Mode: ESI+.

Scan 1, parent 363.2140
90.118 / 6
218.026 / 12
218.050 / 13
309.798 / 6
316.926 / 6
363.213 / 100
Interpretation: Unknown. Eluted at 9.2 min.

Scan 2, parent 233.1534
67.055 / 20 C5H7+ (loss of C10H14O2)
69.034 / 17 C4H5O+ (loss of C11H16O)
69.071 / 26 C5H9+ (loss of C10H12O2)
79.055 / 15 C6H7+ (loss of C9H14O2)
81.071 / 27 C6H9+ (loss of C9H12O2)
93.070 / 34 C7H9+ (loss of C8H12O2)
95.050 / 15 C6H7O+ (loss of C9H14O)
95.086 / 32 C7H11+ (loss of C8H10O2)
105.070 / 13 C8H9+ (loss of C7H12O2)
107.086 / 23 C8H11+ (loss of C7H10O2)
109.065 / 10 C7H9O+ (loss of C8H12O)
109.101 / 21 C8H13+ (loss of C7H8O2)
119.086 / 20 C9H11+ (loss of C6H10O2)
121.065 / 42 C8H9O+ (loss of C7H12O)
121.101 / 33 C9H13+ (loss of C6H8O2)
123.117 / 11 C9H15+ (loss of C6H6O2)
131.086 / 15 C10H11+ (loss of C5H10O2)
133.101 / 18 C10H13+ (loss of C5H8O2)
135.080 / 15 C9H11O+ (loss of C6H10O)
135.117 / 23 C10H15+ (loss of C5H6O2)
145.101 / 20 C11H13+ (loss of C4H8O2)
147.117 / 10 C11H15+ (loss of C4H6O2)
149.060 / 15 C9H9O2+ (loss of C6H12)
149.133 / 12 C11H17+ (loss of C4H4O2)
151.111 / 10 C10H15O+ (loss of C5H6O)
159.080 / 11 C11H11O+ (loss of C4H10O)
163.076 / 47 C10H11O2+ (loss of C5H10)
163.149 / 13 C12H19+ (loss of C3H2O2)
164.083 / 12 C10H12O2+•
177.091 / 27 C11H13O2+ (loss of C4H8)
177.164 / 10 C13H21+ (loss of C2O2)
187.148 / 17
191.144 / 10 C13H19O+ (loss of C2H2O)
197.132 / 11 C15H17+ (loss of 2 H2O)
215.143 / 21 C15H19O+ (loss of H2O)
233.153 / 100 precursor
Interpretation: The ion is C15H21O2+. Eluted at 9.3 min.

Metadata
Organism: Oscillatoria acuminata PCC 6304
Mass spectrometer: Q Exactive HF
Study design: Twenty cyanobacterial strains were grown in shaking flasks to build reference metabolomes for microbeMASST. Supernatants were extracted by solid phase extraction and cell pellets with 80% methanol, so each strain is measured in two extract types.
This injection: extract: solid phase extraction; setting: shaking flask culture; material: culture supernatant
Title: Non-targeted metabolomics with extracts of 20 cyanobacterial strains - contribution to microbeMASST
